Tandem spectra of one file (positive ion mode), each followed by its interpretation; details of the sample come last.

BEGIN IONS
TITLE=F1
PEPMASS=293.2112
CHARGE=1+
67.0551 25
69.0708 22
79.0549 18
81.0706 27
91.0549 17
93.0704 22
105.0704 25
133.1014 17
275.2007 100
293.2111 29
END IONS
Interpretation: Main product ions: 275.2007 C18H27O2+, 105.0704 C8H9+, 81.0706 C6H9+. C18H29O3+; most likely C18H28O3 as [M+H]+. No structure assigned. CE 27.5.

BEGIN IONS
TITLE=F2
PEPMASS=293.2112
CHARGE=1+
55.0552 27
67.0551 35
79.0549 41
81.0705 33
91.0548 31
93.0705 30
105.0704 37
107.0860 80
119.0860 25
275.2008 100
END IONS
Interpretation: The ion is C18H29O3+. CE 27.5.

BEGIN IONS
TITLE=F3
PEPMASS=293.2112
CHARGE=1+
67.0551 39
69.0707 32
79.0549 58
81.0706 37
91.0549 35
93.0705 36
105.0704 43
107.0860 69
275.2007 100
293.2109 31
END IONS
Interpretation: Assigned ions: 275.2007 C18H27O2+, 107.0860 C8H11+, 79.0549 C6H7+. The ion is C18H29O3+. CE 27.5.

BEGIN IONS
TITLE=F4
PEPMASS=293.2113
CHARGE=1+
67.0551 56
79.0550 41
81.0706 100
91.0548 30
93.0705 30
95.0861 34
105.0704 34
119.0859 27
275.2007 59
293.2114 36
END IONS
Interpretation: Fragments: 275.2007 C18H27O2+, 105.0704 C8H9+, 95.0861 C7H11+, 81.0706 C6H9+, 79.0550 C6H7+, 67.0551 C5H7+. The ion is C18H29O3+. Class: Fatty Acyls. CE 27.5.

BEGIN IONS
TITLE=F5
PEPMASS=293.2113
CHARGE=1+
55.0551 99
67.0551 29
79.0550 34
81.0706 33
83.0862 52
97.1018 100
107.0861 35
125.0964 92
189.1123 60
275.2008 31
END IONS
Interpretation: Peaks explained: 125.0964 C8H13O+, 97.1018 C7H13+, 83.0862 C6H11+, 55.0551 C4H7+. The ion is C18H29O3+. Class: Fatty Acyls. CE 27.5.
Ranked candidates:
- 9% 10-OPDA, CCC=CCC1C=CC(=O)C1CCCCCCCC(=O)O as [M+H]+
- 4% 8-(3-hydroxy-5-oxo-2-pent-2-enylcyclopentyl)octanoic acid, CCC=CCC1C(O)CC(=O)C1CCCCCCCC(=O)O as [M+H-H2O]+
- 87% other

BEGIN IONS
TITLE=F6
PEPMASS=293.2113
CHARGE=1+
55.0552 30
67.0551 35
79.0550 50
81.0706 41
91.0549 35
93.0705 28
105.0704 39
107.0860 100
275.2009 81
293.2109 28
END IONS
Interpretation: Fragment formulas: 275.2009 C18H27O2+, 107.0860 C8H11+. The ion is C18H29O3+. CE 27.5.

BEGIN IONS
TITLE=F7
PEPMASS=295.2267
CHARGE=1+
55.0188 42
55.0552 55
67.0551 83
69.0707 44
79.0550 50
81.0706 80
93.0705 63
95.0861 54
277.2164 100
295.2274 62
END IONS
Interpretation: Main product ions: 277.2164 C18H29O2+, 93.0705 C7H9+, 81.0706 C6H9+, 67.0551 C5H7+. The ion is C18H31O3+. CE 27.5.

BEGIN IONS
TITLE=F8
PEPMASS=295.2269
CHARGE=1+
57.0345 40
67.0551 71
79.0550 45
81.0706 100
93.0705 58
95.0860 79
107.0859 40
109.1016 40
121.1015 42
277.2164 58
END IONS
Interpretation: Main product ions: 277.2164 C18H29O2+, 95.0860 C7H11+, 81.0706 C6H9+, 67.0551 C5H7+. The ion is C18H31O3+. CE 27.5.

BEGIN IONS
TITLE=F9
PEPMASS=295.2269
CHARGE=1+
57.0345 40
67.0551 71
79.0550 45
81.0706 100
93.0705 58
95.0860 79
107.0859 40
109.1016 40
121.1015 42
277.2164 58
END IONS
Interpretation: Fragments: 277.2164 C18H29O2+, 95.0860 C7H11+, 81.0706 C6H9+, 67.0551 C5H7+. The ion is C18H31O3+. CE 27.5.

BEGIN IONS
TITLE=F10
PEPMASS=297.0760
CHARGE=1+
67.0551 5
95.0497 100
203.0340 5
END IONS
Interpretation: Main product ions: 203.0340 C11H7O4+, 95.0497 C6H7O+, 67.0551 C5H7+. Ion formula probably C17H13O5+. CE 27.5.

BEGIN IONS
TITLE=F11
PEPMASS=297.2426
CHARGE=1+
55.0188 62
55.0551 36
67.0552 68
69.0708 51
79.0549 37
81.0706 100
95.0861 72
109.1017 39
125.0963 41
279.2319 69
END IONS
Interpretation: Fragments: 279.2319 C18H31O2+, 95.0861 C7H11+, 81.0706 C6H9+, 67.0552 C5H7+. The ion is C18H33O3+. CE 27.5.

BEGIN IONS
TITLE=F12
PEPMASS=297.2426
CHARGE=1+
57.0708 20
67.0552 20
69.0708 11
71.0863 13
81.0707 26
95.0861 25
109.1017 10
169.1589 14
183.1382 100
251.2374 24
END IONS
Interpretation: Main product ions: 251.2374 C17H31O+, 183.1382 C11H19O2+, 95.0861 C7H11+, 81.0707 C6H9+, 67.0552 C5H7+, 57.0708 C4H9+. The ion is C18H33O3+. CE 27.5.

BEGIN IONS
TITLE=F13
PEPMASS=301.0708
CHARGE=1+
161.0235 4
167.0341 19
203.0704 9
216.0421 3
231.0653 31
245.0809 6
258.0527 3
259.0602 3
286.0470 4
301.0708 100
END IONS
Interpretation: Peaks explained: 245.0809 C14H13O4+, 231.0653 C13H11O4+, 203.0704 C12H11O3+, 167.0341 C8H7O4+. The ion is C16H13O6+. CE 27.5.

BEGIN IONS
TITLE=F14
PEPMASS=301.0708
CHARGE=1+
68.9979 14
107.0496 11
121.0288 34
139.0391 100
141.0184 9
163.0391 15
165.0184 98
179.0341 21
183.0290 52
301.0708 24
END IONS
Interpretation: Fragments: 165.0184 C8H5O4+, 139.0391 C7H7O3+. The ion is C16H13O6+. CE 27.5.

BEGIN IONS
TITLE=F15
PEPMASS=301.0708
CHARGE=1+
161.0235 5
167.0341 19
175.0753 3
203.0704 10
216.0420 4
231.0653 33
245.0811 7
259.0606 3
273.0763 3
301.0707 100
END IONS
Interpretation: Fragments: 231.0653 C13H11O4+, 167.0341 C8H7O4+. The ion is C16H13O6+. CE 27.5.

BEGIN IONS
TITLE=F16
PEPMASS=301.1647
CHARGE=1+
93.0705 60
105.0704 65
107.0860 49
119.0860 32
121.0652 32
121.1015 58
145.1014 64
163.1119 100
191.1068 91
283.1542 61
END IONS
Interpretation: Main product ions: 191.1068 C12H15O2+, 163.1119 C11H15O+. C15H25O6+; most likely C15H24O6 as [M+H]+. No structure assigned. CE 27.5.

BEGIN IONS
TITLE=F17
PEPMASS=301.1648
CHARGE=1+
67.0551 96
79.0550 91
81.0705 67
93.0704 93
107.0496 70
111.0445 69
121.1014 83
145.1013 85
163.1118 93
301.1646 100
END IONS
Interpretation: Main product ions: 163.1118 C11H15O+, 93.0704 C7H9+, 67.0551 C5H7+. The ion is C15H25O6+. CE 27.5.

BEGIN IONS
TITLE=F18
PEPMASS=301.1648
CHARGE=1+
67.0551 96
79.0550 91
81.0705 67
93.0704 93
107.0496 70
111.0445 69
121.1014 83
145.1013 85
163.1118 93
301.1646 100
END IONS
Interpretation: Fragments: 163.1118 C11H15O+, 93.0704 C7H9+, 79.0550 C6H7+, 67.0551 C5H7+. The ion is C15H25O6+. CE 27.5.

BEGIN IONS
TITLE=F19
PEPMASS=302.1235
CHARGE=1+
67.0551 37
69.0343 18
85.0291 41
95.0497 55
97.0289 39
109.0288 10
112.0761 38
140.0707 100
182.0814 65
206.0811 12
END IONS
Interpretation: Fragment formulas: 182.0814 C9H12NO3+, 140.0707 C7H10NO2+, 95.0497 C6H7O+, 85.0291 C4H5O2+. The ion is C13H20NO7+. CE 27.5.

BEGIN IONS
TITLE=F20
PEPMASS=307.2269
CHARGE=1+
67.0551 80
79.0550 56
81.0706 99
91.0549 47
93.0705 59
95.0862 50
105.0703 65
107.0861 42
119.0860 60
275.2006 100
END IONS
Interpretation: Assigned ions: 275.2006 C18H27O2+, 81.0706 C6H9+. The ion is C19H31O3+. CE 27.5.
Ranked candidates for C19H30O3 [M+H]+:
- 10% CCC=CCC1C(=O)C=CC1CCCCCCCC(=O)OC
- 90% other

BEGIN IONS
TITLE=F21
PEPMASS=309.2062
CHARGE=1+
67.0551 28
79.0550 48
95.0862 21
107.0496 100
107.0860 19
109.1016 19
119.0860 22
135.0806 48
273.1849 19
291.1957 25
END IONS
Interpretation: Peaks explained: 135.0806 C9H11O+, 107.0496 C7H7O+, 79.0550 C6H7+, 67.0551 C5H7+. The ion is C18H29O4+. CE 27.5.

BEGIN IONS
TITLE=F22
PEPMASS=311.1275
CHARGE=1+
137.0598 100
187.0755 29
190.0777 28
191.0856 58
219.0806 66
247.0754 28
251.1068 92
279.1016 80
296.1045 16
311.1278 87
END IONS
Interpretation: Peaks explained: 279.1016 C18H15O3+, 251.1068 C17H15O2+, 219.0806 C16H11O+, 191.0856 C15H11+, 187.0755 C12H11O2+, 137.0598 C8H9O2+. The ion is C19H19O4+. CE 27.5.

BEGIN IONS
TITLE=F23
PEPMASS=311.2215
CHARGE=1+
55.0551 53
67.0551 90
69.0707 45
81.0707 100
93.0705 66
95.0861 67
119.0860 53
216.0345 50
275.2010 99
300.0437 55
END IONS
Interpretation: Main product ions: 275.2010 C18H27O2+, 81.0707 C6H9+, 67.0551 C5H7+. The ion is C18H31O4+. CE 27.5.

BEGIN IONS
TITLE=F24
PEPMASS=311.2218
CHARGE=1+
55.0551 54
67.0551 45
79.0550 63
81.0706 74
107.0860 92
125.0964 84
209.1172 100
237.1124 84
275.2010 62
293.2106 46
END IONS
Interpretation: Fragment formulas: 209.1172 C12H17O3+, 107.0860 C8H11+. The ion is C18H31O4+. CE 27.5.

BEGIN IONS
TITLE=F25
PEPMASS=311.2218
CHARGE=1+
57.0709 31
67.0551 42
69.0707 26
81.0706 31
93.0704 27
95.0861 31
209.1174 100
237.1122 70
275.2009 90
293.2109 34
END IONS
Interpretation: Assigned ions: 275.2009 C18H27O2+, 209.1174 C12H17O3+, 67.0551 C5H7+. The ion is C18H31O4+. CE 27.5.

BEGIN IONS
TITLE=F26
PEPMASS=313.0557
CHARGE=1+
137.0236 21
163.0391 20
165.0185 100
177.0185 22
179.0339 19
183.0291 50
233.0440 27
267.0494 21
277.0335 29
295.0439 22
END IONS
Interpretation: Fragment formulas: 183.0291 C8H7O5+, 165.0185 C8H5O4+. The ion is C13H13O9+. CE 27.5.

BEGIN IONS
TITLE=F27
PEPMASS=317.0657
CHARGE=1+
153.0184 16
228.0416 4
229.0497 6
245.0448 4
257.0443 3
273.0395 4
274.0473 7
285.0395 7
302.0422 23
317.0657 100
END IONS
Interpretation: Peaks explained: 285.0395 C15H9O6+, 229.0497 C13H9O4+, 153.0184 C7H5O4+. The ion is C16H13O7+. CE 27.5.

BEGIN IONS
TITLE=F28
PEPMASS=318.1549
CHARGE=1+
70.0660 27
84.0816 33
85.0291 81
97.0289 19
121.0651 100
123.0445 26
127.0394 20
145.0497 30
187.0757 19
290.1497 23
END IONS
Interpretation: Peaks explained: 121.0651 C8H9O+, 85.0291 C4H5O2+. The ion is C14H24NO7+. CE 27.5.

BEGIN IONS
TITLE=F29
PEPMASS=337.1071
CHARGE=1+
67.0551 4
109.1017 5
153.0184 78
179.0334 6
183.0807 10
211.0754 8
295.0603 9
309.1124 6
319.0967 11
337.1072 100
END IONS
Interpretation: Peaks explained: 319.0967 C20H15O4+, 183.0807 C13H11O+, 153.0184 C7H5O4+. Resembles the [M+H]+ spectrum of Corylin (CC1(C)C=Cc2cc(-c3coc4cc(O)ccc4c3=O)ccc2O1, m/z 321.1121); the precursor differs by +O. So [M+H]+ of C20H16O5. The scaffold is a hypothesis. CE 27.5.

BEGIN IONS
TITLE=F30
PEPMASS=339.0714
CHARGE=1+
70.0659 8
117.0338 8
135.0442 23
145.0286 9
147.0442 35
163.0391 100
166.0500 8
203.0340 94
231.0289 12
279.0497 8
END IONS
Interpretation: Fragment formulas: 231.0289 C12H7O5+, 203.0340 C11H7O4+, 163.0391 C9H7O3+, 147.0442 C9H7O2+, 145.0286 C9H5O2+, 135.0442 C8H7O2+. C15H15O9+; most likely C15H14O9 as [M+H]+. No structure assigned. CE 27.5.

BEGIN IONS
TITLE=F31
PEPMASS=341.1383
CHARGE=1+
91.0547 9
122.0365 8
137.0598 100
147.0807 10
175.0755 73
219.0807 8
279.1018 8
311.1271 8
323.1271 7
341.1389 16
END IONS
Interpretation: Assigned ions: 175.0755 C11H11O2+, 147.0807 C10H11O+, 137.0598 C8H9O2+, 91.0547 C7H7+. The ion is C20H21O5+. CE 27.5.

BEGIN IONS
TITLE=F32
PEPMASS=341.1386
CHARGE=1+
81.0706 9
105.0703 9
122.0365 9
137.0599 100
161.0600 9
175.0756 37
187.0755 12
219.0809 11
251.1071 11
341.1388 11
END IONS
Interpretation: Assigned ions: 251.1071 C17H15O2+, 219.0809 C16H11O+, 187.0755 C12H11O2+, 175.0756 C11H11O2+, 161.0600 C10H9O2+, 137.0599 C8H9O2+. The ion is C20H21O5+. CE 27.5.

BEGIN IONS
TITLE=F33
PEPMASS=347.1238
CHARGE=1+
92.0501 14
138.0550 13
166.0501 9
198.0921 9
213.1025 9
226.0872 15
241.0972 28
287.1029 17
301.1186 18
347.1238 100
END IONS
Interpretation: Assigned ions: 301.1186 C16H17N2O4+, 287.1029 C15H15N2O4+, 241.0972 C14H13N2O2+, 226.0872 C14H12NO2+, 138.0550 C7H8NO2+, 92.0501 C6H6N+. C17H19N2O6+; most likely C17H18N2O6 as [M+H]+. No structure assigned. CE 27.5.

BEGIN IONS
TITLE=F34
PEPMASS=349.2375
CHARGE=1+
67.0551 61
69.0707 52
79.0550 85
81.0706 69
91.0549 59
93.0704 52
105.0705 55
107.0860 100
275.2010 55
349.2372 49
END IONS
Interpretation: Fragments: 107.0860 C8H11+, 105.0705 C8H9+, 91.0549 C7H7+, 81.0706 C6H9+, 79.0550 C6H7+, 67.0551 C5H7+. The ion is C21H33O4+. CE 27.5.
Ranked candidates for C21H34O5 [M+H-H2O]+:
- 38% CCC=CCC1C(=O)C=CC1CCCCCCCC(=O)OCC(O)CO
- 62% other

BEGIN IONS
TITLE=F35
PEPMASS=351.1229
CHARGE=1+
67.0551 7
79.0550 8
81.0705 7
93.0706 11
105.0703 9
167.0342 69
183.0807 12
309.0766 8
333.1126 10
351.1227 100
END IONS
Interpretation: Fragment formulas: 333.1126 C21H17O4+, 183.0807 C13H11O+, 167.0342 C8H7O4+, 105.0703 C8H9+, 93.0706 C7H9+, 79.0550 C6H7+. The ion is C21H19O5+. CE 27.5.

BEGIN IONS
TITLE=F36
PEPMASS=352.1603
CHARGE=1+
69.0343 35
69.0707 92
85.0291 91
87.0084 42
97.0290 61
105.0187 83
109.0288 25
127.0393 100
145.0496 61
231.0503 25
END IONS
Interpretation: Fragments: 127.0393 C6H7O3+, 105.0187 C3H5O4+, 85.0291 C4H5O2+, 69.0707 C5H9+. C14H26NO9+; most likely C14H22O9 as [M+NH4]+. No structure assigned. CE 27.5.
Ranked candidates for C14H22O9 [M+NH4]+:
- 10% CC(C)=CCOC1OC(COC(=O)CC(=O)O)C(O)C(O)C1O (in silico)
- 4% C=CC(C)(C)OC1OC(COC(=O)CC(=O)O)C(O)C(O)C1O (in silico)
- 86% other

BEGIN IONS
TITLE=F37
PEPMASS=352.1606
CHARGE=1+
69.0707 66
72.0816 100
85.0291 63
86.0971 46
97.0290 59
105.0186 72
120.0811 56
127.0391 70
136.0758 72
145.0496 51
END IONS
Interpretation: Peaks explained: 145.0496 C6H9O4+, 127.0391 C6H7O3+, 105.0186 C3H5O4+, 97.0290 C5H5O2+, 85.0291 C4H5O2+, 69.0707 C5H9+. The ion is C14H26NO9+. CE 27.5.

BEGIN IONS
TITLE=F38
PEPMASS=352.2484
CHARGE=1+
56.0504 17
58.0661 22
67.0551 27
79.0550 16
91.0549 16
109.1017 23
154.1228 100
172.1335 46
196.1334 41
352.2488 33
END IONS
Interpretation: Fragment formulas: 196.1334 C11H18NO2+, 172.1335 C9H18NO2+, 154.1228 C9H16NO+, 67.0551 C5H7+. Level 4: C20H34NO4+. CE 27.5.

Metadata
Source given for the study: Ficus carica
MS platform: Q Exactive
Dataset: Reference metabolome of Ficus carica, several tissues, redundant spectra removed
